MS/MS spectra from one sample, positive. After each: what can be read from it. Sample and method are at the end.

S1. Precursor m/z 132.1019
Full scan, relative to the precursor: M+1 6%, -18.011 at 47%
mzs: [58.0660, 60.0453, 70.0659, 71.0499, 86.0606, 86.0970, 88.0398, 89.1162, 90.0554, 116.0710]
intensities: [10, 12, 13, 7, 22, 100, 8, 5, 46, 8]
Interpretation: Composition C6H14NO2+; not identified further. Confidence 1.00. It comes off at 10.2 min. Collision energy 35.
Fragment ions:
58.0660: C3H8N+ loss of C3H6O2
60.0453: C2H6NO+ loss of C4H8O
70.0659: C4H8N+ loss of C2H6O2
71.0499: C4H7O+ loss of C2H7NO
86.0606: C4H8NO+ loss of C2H6O
86.0970: C5H12N+ loss of CH2O2
88.0398: C3H6NO2+ loss of C3H8
90.0554: C3H8NO2+ loss of C3H6
116.0710: C5H10NO2+ loss of CH4

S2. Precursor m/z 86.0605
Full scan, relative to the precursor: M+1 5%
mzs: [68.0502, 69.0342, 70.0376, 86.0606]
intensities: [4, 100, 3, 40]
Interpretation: Composition C4H8NO+; not identified further. Confidence 0.92. It comes off at 10.0 min. Collision energy 35.
Fragment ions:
68.0502: C4H6N+ loss of H2O
69.0342: C4H5O+ loss of NH3
86.0606: precursor

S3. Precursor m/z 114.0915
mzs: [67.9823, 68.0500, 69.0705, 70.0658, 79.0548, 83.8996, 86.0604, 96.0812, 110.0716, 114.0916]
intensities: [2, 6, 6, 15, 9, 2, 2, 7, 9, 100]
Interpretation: Composition C6H12NO+; not identified further. Confidence 1.00. It comes off at 10.0 min. Collision energy 35.
Chance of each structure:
Aminocaproic acid, NCCCCCC(=O)O as [M+H-H2O]+ 0.16
Caprolactam, OC1=NCCCCC1 as [M+H]+ 0.07
azepane-2,7-diol, OC1CCCCC(O)N1 as [M+H-H2O]+ 0.05
azepane-3,6-diol, OC1CCC(O)CNC1 as [M+H-H2O]+ 0.04
something else 0.68
Fragment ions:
68.0500: C4H6N+ loss of C2H6O
69.0705: C5H9+ loss of CH3NO
70.0658: C4H8N+ loss of C2H4O
79.0548: C6H7+ loss of H2O + NH3
86.0604: C4H8NO+ loss of C2H4
96.0812: C6H10N+ loss of H2O
114.0916: precursor

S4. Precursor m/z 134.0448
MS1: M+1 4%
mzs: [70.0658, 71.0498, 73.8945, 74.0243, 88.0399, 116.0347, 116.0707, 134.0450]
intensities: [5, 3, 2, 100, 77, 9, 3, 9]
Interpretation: Composition C4H8NO4+; not identified further. Confidence 1.00. It comes off at 10.1 min. Collision energy 35.
Fragment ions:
74.0243: C2H4NO2+ loss of C2H4O2
88.0399: C3H6NO2+ loss of CH2O2
116.0347: C4H6NO3+ loss of H2O
134.0450: precursor

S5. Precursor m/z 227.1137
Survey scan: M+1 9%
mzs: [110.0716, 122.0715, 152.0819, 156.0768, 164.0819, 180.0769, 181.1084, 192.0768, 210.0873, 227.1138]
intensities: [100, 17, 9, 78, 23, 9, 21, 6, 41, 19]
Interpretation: [M+H]+ of Carnosine (C9H14N4O3); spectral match. O=C(CCN)NC(Cc1cnc[nH]1)C(=O)O. It comes off at 10.0 min. Collision energy 35.
Fragment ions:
110.0716: C5H8N3+ histidine immonium
122.0715: C6H8N3+ loss of C3H7NO3
152.0819: C7H10N3O+ loss of C2H5NO2
156.0768: C6H10N3O2+ (*NC(Cc1cnc[nH]1)C(=O)O)
164.0819: C8H10N3O+ loss of CH5NO2
180.0769: C8H10N3O2+ loss of CH5NO
181.1084: C8H13N4O+ loss of CH2O2
192.0768: C9H10N3O2+ loss of H2O + NH3
210.0873: C9H12N3O3+ loss of NH3
227.1138: precursor

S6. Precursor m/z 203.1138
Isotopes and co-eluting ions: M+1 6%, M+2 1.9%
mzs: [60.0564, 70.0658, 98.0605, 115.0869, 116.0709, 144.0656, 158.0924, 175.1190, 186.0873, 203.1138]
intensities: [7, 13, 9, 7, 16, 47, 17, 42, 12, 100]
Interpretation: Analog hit: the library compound | CCC(=O)NC(CCCN=C(N)N)C(=O)O | [M+H]+ | delta -28.0313 | -C2H4. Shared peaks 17, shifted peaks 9. Ion C7H15N4O3+, neutral C7H14N4O3. It comes off at 10.1 min. Collision energy 35.
Fragment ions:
70.0658: C4H8N+ loss of C3H7N3O3
98.0605: C5H8NO+ loss of C2H7N3O2
115.0869: C5H11N2O+ loss of C2H4N2O2
116.0709: C5H10NO2+ loss of C2H5N3O
144.0656: C6H10NO3+ loss of CH5N3
158.0924: C6H12N3O2+ loss of CH3NO
175.1190: C6H15N4O2+ loss of CO
186.0873: C7H12N3O3+ loss of NH3
203.1138: precursor

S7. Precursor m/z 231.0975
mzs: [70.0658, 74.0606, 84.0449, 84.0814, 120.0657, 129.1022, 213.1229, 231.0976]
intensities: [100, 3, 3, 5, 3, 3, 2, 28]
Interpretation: Composition C9H15N2O5+; not identified further. Confidence 1.00. It comes off at 10.0 min. Collision energy 35.
Fragment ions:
70.0658: C4H8N+ loss of C5H7NO5
84.0814: C5H10N+ loss of C4H5NO5
231.0976: precursor

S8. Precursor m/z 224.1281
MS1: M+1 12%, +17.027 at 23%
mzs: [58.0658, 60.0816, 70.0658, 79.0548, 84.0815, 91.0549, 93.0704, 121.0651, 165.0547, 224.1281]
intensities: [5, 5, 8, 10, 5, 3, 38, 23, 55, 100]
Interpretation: Composition C12H18NO3+; not identified further. Confidence 1.00. It comes off at 10.1 min. Collision energy 35.
Chance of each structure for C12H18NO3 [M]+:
tyrosine betaine, C[N+](C)(C)C(Cc1ccc(O)cc1)C(=O)O 0.10
C[N+](C)(C)CC(OC(=O)O)c1ccccc1 (in silico) 0.05
something else 0.85
Fragment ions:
58.0658: C3H8N+ loss of C9H10O3
60.0816: C3H10N+ loss of C9H8O3
70.0658: C4H8N+ loss of C8H10O3
79.0548: C6H7+ loss of C6H11NO3
84.0815: C5H10N+ loss of C7H8O3
91.0549: C7H7+ loss of C5H11NO3
93.0704: C7H9+ loss of C5H9NO3
121.0651: C8H9O+ loss of C4H9NO2
165.0547: C9H9O3+ loss of C3H9N
224.1281: precursor

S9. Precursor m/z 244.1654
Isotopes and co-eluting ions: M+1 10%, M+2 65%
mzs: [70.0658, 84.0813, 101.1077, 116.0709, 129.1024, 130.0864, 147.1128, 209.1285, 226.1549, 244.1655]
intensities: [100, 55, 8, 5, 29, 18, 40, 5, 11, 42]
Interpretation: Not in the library, but it fragments like H-Lys-Leu-OH (CC(C)CC(NC(=O)C(N)CCCCN)C(=O)O) offset by -16.0313 = -CH4. (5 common, 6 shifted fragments) So [M+H]+ of C11H21N3O3. Treat the relationship as a lead only. It comes off at 10.1 min. Collision energy 35.
Fragment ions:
70.0658: C4H8N+ loss of C7H14N2O3
84.0813: C5H10N+ loss of C6H12N2O3
101.1077: C5H13N2+ loss of C6H9NO3
116.0709: C5H10NO2+ loss of C6H12N2O
129.1024: C6H13N2O+ loss of C5H9NO2
130.0864: C6H12NO2+ loss of C5H10N2O
147.1128: C6H15N2O2+ loss of C5H7NO
209.1285: C11H17N2O2+ loss of H2O + NH3
226.1549: C11H20N3O2+ loss of H2O
244.1655: precursor

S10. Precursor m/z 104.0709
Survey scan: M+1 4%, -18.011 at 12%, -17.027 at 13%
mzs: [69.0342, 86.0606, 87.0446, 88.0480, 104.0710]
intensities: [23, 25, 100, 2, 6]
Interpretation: Composition C4H10NO2+; not identified further. Confidence 1.00. It comes off at 10.2 min. Collision energy 35.
Fragment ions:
69.0342: C4H5O+ loss of H2O + NH3
86.0606: C4H8NO+ loss of H2O
87.0446: C4H7O2+ loss of NH3
104.0710: precursor

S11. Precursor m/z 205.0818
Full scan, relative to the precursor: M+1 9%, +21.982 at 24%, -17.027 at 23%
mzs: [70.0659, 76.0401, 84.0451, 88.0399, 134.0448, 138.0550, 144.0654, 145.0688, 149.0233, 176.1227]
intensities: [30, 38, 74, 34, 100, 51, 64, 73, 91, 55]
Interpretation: C7H13N2O5+; most likely C7H12N2O5 as [M+H]+. No structure assigned. Confidence 0.97. It comes off at 10.0 min. Collision energy 35.
Fragment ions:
70.0659: C4H8N+ loss of C3H5NO5
76.0401: C2H6NO2+ loss of C5H7NO3
84.0451: C4H6NO+ loss of C3H7NO4
88.0399: C3H6NO2+ loss of C4H7NO3
134.0448: C4H8NO4+ loss of C3H5NO
144.0654: C6H10NO3+ loss of CH3NO2

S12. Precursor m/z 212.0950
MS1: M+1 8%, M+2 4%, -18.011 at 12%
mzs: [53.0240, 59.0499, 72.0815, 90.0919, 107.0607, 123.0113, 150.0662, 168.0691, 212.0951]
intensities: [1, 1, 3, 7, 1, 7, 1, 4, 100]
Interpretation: Composition C7H18NO4S+; not identified further. Confidence 1.00. It comes off at 10.0 min. Collision energy 35.
Fragment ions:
59.0499: C3H7O+ loss of C4H11NO3S
72.0815: C4H10N+ loss of C3H8O4S
90.0919: C4H12NO+ loss of C3H6O3S
123.0113: C3H7O3S+ loss of C4H11NO
168.0691: C5H14NO3S+ loss of C2H4O
212.0951: precursor

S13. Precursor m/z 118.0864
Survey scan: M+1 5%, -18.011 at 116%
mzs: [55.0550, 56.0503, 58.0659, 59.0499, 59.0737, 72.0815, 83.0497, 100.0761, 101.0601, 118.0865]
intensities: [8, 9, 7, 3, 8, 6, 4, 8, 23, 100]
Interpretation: Level 3: C5H11NO2 | [M+H]+ | 5-aminopentanoate or isomer | NCCCCC(=O)O The spectrum does not separate it from 3-Amino-2,2-dimethylpropanoic acid (CC(C)(CN)C(=O)O). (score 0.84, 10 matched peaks). It comes off at 10.0 min. Collision energy 35.
Fragment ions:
55.0550: C4H7+ loss of CH5NO2
56.0503: C3H6N+ loss of C2H6O2
58.0659: C3H8N+ loss of C2H4O2
59.0499: C3H7O+ loss of C2H5NO
72.0815: C4H10N+ loss of CH2O2
83.0497: C5H7O+ loss of H2O + NH3
100.0761: C5H10NO+ loss of H2O
101.0601: C5H9O2+ loss of NH3
118.0865: precursor

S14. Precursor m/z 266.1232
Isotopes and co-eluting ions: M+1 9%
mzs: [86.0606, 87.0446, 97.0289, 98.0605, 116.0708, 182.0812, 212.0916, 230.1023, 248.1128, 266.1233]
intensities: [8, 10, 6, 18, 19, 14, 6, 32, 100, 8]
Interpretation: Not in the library, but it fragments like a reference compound (O=CC(NCC(O)CO)C(O)C(O)C(O)CO) offset by +12.0000 = +C. 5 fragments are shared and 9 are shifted. That gives C10H19NO7 ([M+H]+). The scaffold is a hypothesis. It comes off at 10.1 min. Collision energy 35.
Fragment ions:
86.0606: C4H8NO+ loss of C6H12O6
97.0289: C5H5O2+ loss of C5H15NO5
98.0605: C5H8NO+ loss of C5H12O6
116.0708: C5H10NO2+ loss of C5H10O5
182.0812: C9H12NO3+ loss of CH8O4
212.0916: C10H14NO4+ loss of 3 H2O
230.1023: C10H16NO5+ loss of 2 H2O
248.1128: C10H18NO6+ loss of H2O
266.1233: precursor

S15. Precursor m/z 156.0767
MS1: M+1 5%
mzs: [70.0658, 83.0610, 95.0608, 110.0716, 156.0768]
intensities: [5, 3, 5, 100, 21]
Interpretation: Composition C6H10N3O2+; not identified further. May be an in-source fragment. Confidence 1.00. It comes off at 10.0 min. Collision energy 35.
Fragment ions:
70.0658: C4H8N+ loss of C2H2N2O2
95.0608: C5H7N2+ loss of CH3NO2
110.0716: C5H8N3+ loss of CH2O2
156.0768: precursor

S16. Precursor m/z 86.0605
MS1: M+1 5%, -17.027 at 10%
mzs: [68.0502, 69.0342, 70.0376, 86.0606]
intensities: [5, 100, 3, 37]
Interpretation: Composition C4H8NO+; not identified further. Confidence 0.92. It comes off at 10.2 min. Collision energy 35.
Fragment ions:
68.0502: C4H6N+ loss of H2O
69.0342: C4H5O+ loss of NH3
86.0606: precursor

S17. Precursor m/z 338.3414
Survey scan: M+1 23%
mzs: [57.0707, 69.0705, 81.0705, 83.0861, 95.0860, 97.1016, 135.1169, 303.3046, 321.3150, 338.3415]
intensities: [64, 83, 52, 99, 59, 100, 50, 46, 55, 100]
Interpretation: Composition C22H44NO+; not identified further. Likely class: Fatty Acyls. Confidence 1.00. It comes off at 9.9 min. Collision energy 35.
Fragment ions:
57.0707: C4H9+
69.0705: C5H9+
81.0705: C6H9+
83.0861: C6H11+
95.0860: C7H11+
97.1016: C7H13+
135.1169: C10H15+
303.3046: C22H39+ loss of H2O + NH3
321.3150: C22H41O+ loss of NH3
338.3415: precursor

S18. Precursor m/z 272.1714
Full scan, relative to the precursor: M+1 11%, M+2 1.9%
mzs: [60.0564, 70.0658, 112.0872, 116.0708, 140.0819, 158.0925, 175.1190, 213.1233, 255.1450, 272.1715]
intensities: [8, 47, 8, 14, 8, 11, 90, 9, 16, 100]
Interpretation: Tentative: Prolylarginine (C11H21N5O3, [M+H]+), N=C(N)NCCCC(NC(=O)C1CCCN1)C(=O)O, or a close isomer. It comes off at 10.0 min. Collision energy 35.
Fragment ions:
70.0658: C4H8N+
112.0872: C5H10N3+ loss of C6H12N2O3
116.0708: C5H10NO2+ loss of C6H12N4O
140.0819: C6H10N3O+ loss of C5H12N2O2
158.0925: C6H12N3O2+ loss of C5H10N2O
175.1190: C6H15N4O2+ loss of C5H7NO
213.1233: C10H17N2O3+ loss of CH5N3
255.1450: C11H19N4O3+ loss of NH3
272.1715: precursor

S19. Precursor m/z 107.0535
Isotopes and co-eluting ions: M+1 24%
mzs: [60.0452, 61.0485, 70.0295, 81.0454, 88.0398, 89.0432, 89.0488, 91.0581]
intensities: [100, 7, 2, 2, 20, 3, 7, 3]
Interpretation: Unassigned. It comes off at 10.0 min. Collision energy 35.

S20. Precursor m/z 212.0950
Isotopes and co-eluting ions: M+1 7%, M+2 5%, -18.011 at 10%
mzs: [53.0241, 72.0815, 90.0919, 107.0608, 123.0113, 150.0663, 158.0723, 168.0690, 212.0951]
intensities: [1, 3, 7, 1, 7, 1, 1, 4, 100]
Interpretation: Composition C7H18NO4S+; not identified further. Confidence 1.00. It comes off at 10.2 min. Collision energy 35.
Fragment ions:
72.0815: C4H10N+ loss of C3H8O4S
90.0919: C4H12NO+ loss of C3H6O3S
123.0113: C3H7O3S+ loss of C4H11NO
168.0690: C5H14NO3S+ loss of C2H4O
212.0951: precursor

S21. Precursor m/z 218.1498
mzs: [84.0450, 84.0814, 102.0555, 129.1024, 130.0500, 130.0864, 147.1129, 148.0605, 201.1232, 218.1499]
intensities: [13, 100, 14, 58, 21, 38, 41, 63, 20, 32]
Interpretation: Composition C9H20N3O3+; not identified further. Confidence 1.00. It comes off at 10.0 min. Collision energy 35.
Fragment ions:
84.0450: C4H6NO+ loss of C5H14N2O2
84.0814: C5H10N+ loss of C4H10N2O3
102.0555: C4H8NO2+ loss of C5H12N2O
129.1024: C6H13N2O+ loss of C3H7NO2
130.0500: C5H8NO3+ loss of C4H12N2
130.0864: C6H12NO2+ loss of C3H8N2O
147.1129: C6H15N2O2+ loss of C3H5NO
201.1232: C9H17N2O3+ loss of NH3
218.1499: precursor

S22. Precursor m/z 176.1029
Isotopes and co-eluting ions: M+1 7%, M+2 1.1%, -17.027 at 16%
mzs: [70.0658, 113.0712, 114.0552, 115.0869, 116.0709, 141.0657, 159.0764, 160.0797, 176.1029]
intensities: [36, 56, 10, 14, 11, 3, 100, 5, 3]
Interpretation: Level 2: Citrulline | C6H13N3O3 | [M+H]+ | NC(=O)NCCCC(N)C(=O)O. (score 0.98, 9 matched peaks). It comes off at 10.1 min. Collision energy 35.
Fragment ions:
70.0658: C4H8N+ loss of C2H6N2O3
113.0712: C5H9N2O+ loss of CH5NO2
114.0552: C5H8NO2+ loss of CH6N2O
115.0869: C5H11N2O+ loss of CH3NO2
116.0709: C5H10NO2+ (*CCCC(N)C(=O)O)
141.0657: C6H9N2O2+ loss of H2O + NH3
159.0764: C6H11N2O3+ loss of NH3
176.1029: precursor

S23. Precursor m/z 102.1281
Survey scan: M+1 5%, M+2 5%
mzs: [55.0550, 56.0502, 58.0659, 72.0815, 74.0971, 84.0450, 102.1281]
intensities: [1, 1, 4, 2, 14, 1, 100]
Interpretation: C6H16N+; most likely C6H15N as [M+H]+. No structure assigned. Confidence 0.92. It comes off at 10.0 min. Collision energy 35.
Chance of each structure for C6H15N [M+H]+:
Triethylamine, CCN(CC)CC 0.45
something else 0.55
Fragment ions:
55.0550: C4H7+ loss of C2H9N
58.0659: C3H8N+ loss of C3H8
72.0815: C4H10N+ loss of C2H6
74.0971: C4H12N+ loss of C2H4
102.1281: precursor

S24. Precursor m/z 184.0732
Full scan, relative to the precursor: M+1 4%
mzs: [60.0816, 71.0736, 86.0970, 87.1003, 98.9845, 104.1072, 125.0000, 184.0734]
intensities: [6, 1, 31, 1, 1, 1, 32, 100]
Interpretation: Composition C5H15NO4P+; not identified further. Confidence 1.00. It comes off at 9.9 min. Collision energy 35.
Fragment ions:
60.0816: C3H10N+ loss of C2H5O4P
86.0970: C5H12N+ loss of H3PO4
98.9845: H4O4P+ loss of C5H11N
104.1072: C5H14NO+ loss of HPO3
125.0000: C2H6O4P+ loss of C3H9N
184.0734: precursor

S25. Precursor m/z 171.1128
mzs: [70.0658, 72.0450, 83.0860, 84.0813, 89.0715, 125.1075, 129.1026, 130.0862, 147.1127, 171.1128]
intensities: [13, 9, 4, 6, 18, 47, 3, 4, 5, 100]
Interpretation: Composition C8H15N2O2+; not identified further. Confidence 1.00. It comes off at 10.0 min. Collision energy 35.
Fragment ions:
70.0658: C4H8N+ loss of C4H7NO2
72.0450: C3H6NO+ loss of C5H9NO
83.0860: C6H11+ loss of C2H4N2O2
84.0813: C5H10N+ loss of C3H5NO2
89.0715: C3H9N2O+ loss of C5H6O
125.1075: C7H13N2+ loss of CH2O2
129.1026: C6H13N2O+ loss of C2H2O
130.0862: C6H12NO2+ loss of C2H3N
171.1128: precursor

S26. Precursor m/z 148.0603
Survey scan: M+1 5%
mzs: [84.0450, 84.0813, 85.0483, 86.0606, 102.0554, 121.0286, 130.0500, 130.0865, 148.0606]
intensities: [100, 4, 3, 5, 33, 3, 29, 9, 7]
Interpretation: [M+H]+ of glutamic acid (C5H9NO4); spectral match. NC(CCC(=O)O)C(=O)O. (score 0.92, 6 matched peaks). It comes off at 10.2 min. Collision energy 35.
Fragment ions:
84.0450: C4H6NO+ loss of CH2O2 + H2O
102.0554: C4H8NO2+ loss of CH2O2
130.0500: C5H8NO3+ loss of H2O
148.0606: precursor

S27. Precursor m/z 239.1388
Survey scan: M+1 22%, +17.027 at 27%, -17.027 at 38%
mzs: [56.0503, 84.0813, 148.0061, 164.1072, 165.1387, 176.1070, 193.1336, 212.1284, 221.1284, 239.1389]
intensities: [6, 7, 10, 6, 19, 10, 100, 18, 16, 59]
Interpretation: Composition C12H19N2O3+; not identified further. Confidence 0.98. It comes off at 10.2 min. Collision energy 35.
Chance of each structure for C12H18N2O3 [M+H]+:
O=C(O)C1C2CNCC(C2)C2CCCC(=O)N21 0.04
2-amino-6-(2-formyl-5-methylpyrrol-1-yl)hexanoic acid, Cc1ccc(C=O)n1CCCCC(N)C(=O)O (in silico) 0.04
O=C(O)C1CC2(CN1)CC1(CCCC1)NC2=O 0.03
something else 0.89
Fragment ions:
56.0503: C3H6N+ loss of C9H13NO3
84.0813: C5H10N+ loss of C7H9NO3
164.1072: C10H14NO+ loss of C2H5NO2
165.1387: C10H17N2+ loss of C2H2O3
176.1070: C11H14NO+ loss of CH5NO2
193.1336: C11H17N2O+ loss of CH2O2
212.1284: C11H18NO3+ loss of HCN
221.1284: C12H17N2O2+ loss of H2O
239.1389: precursor

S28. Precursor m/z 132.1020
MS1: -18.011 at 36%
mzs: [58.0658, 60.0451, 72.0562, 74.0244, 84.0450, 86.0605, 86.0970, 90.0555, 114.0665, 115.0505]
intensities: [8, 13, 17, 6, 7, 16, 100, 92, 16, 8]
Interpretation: C6H14NO2+; most likely C6H13NO2 as [M+H]+. No structure assigned. Confidence 0.93. It comes off at 10.0 min. Collision energy 35.
Chance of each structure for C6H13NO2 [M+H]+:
Leucine, CC(C)CC(N)C(=O)O 0.38
Isoleucine, CCC(C)C(N)C(=O)O 0.06
something else 0.56
Fragment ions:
58.0658: C3H8N+ loss of C3H6O2
60.0451: C2H6NO+ loss of C4H8O
74.0244: C2H4NO2+ loss of C4H10
84.0450: C4H6NO+ loss of C2H8O
86.0605: C4H8NO+ loss of C2H6O
86.0970: C5H12N+ loss of CH2O2
90.0555: C3H8NO2+ loss of C3H6

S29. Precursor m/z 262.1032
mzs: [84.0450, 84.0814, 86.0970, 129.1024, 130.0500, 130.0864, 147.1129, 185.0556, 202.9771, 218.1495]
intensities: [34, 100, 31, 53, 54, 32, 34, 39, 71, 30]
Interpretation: C9H16N3O6+; most likely C9H15N3O6 as [M+H]+. No structure assigned. Likely class: Carboxylic acids and derivatives. Confidence 0.97. It comes off at 10.2 min. Collision energy 35.
Chance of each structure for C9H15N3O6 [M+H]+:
aspartylglutamine, NC(=O)CCC(NC(=O)C(N)CC(=O)O)C(=O)O 0.11
Asn-Glu, NC(=O)CC(N)C(=O)NC(CCC(=O)O)C(=O)O 0.06
glu-asn, NC(=O)CC(NC(=O)C(N)CCC(=O)O)C(=O)O 0.04
something else 0.79
Fragment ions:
84.0450: C4H6NO+ loss of C5H10N2O5
84.0814: C5H10N+ loss of C4H6N2O6
86.0970: C5H12N+ loss of C4H4N2O6
129.1024: C6H13N2O+ loss of C3H3NO5
130.0500: C5H8NO3+ loss of C4H8N2O3
130.0864: C6H12NO2+ loss of C3H4N2O4
147.1129: C6H15N2O2+ loss of C3HNO4
185.0556: C7H9N2O4+ loss of C2H7NO2

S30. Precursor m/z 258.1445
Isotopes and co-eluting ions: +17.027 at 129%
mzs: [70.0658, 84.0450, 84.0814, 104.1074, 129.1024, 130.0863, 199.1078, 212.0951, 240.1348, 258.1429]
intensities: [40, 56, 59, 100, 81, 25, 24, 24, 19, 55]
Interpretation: No confident match or formula. It comes off at 10.0 min. Collision energy 35.

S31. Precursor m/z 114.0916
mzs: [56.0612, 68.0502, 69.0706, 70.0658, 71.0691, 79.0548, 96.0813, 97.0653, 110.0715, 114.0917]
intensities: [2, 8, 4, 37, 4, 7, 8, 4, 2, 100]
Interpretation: Composition C6H12NO+; not identified further. Confidence 1.00. It comes off at 10.2 min. Collision energy 35.
Chance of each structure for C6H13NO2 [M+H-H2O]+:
Aminocaproic acid, NCCCCCC(=O)O 0.24
5-amino-6-methyloxan-2-ol, CC1OC(O)CCC1N 0.09
4-amino-5-hydroxyhexanal, CC(O)C(N)CCC=O 0.07
3-iminohexane-2,5-diol, CC(O)CC(=N)C(C)O 0.04
4-amino-3-methylpentanoic acid, CC(N)C(C)CC(=O)O 0.03
something else 0.53
Fragment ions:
68.0502: C4H6N+ loss of C2H6O
69.0706: C5H9+ loss of CH3NO
70.0658: C4H8N+ loss of C2H4O
79.0548: C6H7+ loss of H2O + NH3
96.0813: C6H10N+ loss of H2O
97.0653: C6H9O+ loss of NH3
114.0917: precursor

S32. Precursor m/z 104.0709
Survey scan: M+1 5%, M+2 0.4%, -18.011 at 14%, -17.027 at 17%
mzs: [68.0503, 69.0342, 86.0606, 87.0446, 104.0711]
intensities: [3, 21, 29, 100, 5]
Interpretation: C4H10NO2+; most likely C4H9NO2 as [M+H]+. No structure assigned. Confidence 0.95. It comes off at 10.0 min. Collision energy 35.
Chance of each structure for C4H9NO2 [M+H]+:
gamma-Aminobutyric acid, NCCCC(=O)O 0.41
something else 0.59
Fragment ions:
69.0342: C4H5O+ loss of H2O + NH3
86.0606: C4H8NO+ loss of H2O
87.0446: C4H7O2+ loss of NH3
104.0711: precursor

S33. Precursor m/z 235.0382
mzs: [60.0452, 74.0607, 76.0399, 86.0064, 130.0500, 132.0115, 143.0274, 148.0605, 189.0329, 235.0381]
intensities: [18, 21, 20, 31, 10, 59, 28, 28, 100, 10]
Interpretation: C7H11N2O5S+; most likely C7H10N2O5S as [M+H]+. No structure assigned. Confidence 1.00. It comes off at 10.2 min. Collision energy 35.
Chance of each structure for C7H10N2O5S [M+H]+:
O=C(O)CNC(=O)C1CSC(C(=O)O)N1 (in silico) 0.13
O=C1NC(C(=O)NC(CO)C(=O)O)CS1 0.04
something else 0.83
Fragment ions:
60.0452: C2H6NO+ loss of C5H5NO4S
74.0607: C3H8NO+ loss of C4H3NO4S
76.0399: C2H6NO2+ loss of C5H5NO3S
86.0064: C3H4NS+ loss of C4H7NO5
130.0500: C5H8NO3+ loss of C2H3NO2S
132.0115: C4H6NO2S+ loss of C3H5NO3
143.0274: C5H7N2OS+ loss of C2H4O4
148.0605: C5H10NO4+ loss of C2HNOS
189.0329: C6H9N2O3S+ loss of CH2O2
235.0381: precursor

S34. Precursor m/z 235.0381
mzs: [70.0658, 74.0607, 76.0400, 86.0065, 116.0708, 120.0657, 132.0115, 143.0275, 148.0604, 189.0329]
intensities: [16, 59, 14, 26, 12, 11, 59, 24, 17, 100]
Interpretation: C7H11N2O5S+; most likely C7H10N2O5S as [M+H]+. No structure assigned. Likely class: Carboxylic acids and derivatives. Confidence 0.96. It comes off at 10.0 min. Collision energy 35.
Chance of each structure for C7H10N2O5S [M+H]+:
O=C(O)CNC(=O)C1CSC(C(=O)O)N1 (in silico) 0.13
O=C1NC(C(=O)NC(CO)C(=O)O)CS1 0.04
something else 0.83
Fragment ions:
70.0658: C4H8N+ loss of C3H3NO5S
74.0607: C3H8NO+ loss of C4H3NO4S
76.0400: C2H6NO2+ loss of C5H5NO3S
86.0065: C3H4NS+ loss of C4H7NO5
116.0708: C5H10NO2+ loss of C2HNO3S
120.0657: C4H10NO3+ loss of C3HNO2S
132.0115: C4H6NO2S+ loss of C3H5NO3
143.0275: C5H7N2OS+ loss of C2H4O4
148.0604: C5H10NO4+ loss of C2HNOS
189.0329: C6H9N2O3S+ loss of CH2O2

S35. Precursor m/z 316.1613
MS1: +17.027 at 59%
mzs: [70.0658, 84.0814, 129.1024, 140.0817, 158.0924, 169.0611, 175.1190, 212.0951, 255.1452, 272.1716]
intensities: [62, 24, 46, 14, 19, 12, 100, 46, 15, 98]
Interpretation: C12H22N5O5+; most likely C12H21N5O5 as [M+H]+. No structure assigned. Confidence 0.98. It comes off at 10.2 min. Collision energy 35.
Chance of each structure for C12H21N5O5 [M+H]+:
NC(N)=NCCCC(NC(=O)C1CCCN1C(=O)O)C(=O)O (in silico) 0.15
something else 0.85
Fragment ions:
70.0658: C4H8N+
84.0814: C5H10N+
129.1024: C6H13N2O+ loss of C6H9N3O4
140.0817: C6H10N3O+ loss of C6H12N2O4
158.0924: C6H12N3O2+ loss of C6H10N2O3
169.0611: C7H9N2O3+ loss of C5H13N3O2
175.1190: C6H15N4O2+ loss of C6H7NO3
255.1452: C11H19N4O3+ loss of CH3NO2
272.1716: C11H22N5O3+ loss of CO2

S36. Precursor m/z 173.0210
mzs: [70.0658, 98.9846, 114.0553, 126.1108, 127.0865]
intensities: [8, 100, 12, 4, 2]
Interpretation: Composition C3H10O6P+; not identified further. May be an in-source fragment. Confidence 0.95. It comes off at 10.0 min. Collision energy 35.
Fragment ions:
98.9846: H4O4P+ loss of C3H6O2

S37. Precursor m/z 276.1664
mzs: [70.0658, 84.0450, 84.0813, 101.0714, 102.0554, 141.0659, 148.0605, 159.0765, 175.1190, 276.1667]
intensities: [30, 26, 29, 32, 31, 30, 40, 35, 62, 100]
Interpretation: C10H22N5O4+; most likely C10H21N5O4 as [M+H]+. No structure assigned. Confidence 0.96. It comes off at 9.9 min. Collision energy 35.
Chance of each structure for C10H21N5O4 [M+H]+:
Arginylthreonine, CC(O)C(NC(=O)C(N)CCCNC(=N)N)C(=O)O 0.23
CC(O)C(N)C(=O)NC(CCCN=C(N)N)C(=O)O 0.18
something else 0.59
Fragment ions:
70.0658: C4H8N+
84.0450: C4H6NO+ loss of C6H16N4O3
84.0813: C5H10N+ loss of C5H12N4O4
101.0714: C4H9N2O+ loss of C6H13N3O3
102.0554: C4H8NO2+ loss of C6H14N4O2
141.0659: C6H9N2O2+ loss of C4H13N3O2
148.0605: C5H10NO4+ loss of C5H12N4
159.0765: C6H11N2O3+ loss of C4H11N3O
175.1190: C6H15N4O2+ loss of C4H7NO2
276.1667: precursor

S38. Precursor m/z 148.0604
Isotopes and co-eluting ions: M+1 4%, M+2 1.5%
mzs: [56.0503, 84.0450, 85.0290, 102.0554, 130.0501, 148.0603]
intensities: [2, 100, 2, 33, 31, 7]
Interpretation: [M+H]+ of glutamic acid (C5H9NO4); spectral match. NC(CCC(=O)O)C(=O)O. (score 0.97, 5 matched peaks) May be an in-source fragment of S34. It comes off at 10.0 min. Collision energy 35.
Fragment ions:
56.0503: C3H6N+ loss of C2H4O4
84.0450: C4H6NO+ loss of CH2O2 + H2O
85.0290: C4H5O2+ loss of CH5NO2
102.0554: C4H8NO2+ loss of CH2O2
130.0501: C5H8NO3+ loss of H2O
148.0603: precursor

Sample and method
Species: Bacteroides thetaiotaomicron
Instrument: Thermo Q-Exactive HF
Material: microbial cells
Strain: ATCC 29148
Time: 24 h
Method: HILIC-HRMS
Treatment: 13C-labelled inulin tracer
Sample metadata: sample source: Bacteroides thetaiotaomicron cells
Project: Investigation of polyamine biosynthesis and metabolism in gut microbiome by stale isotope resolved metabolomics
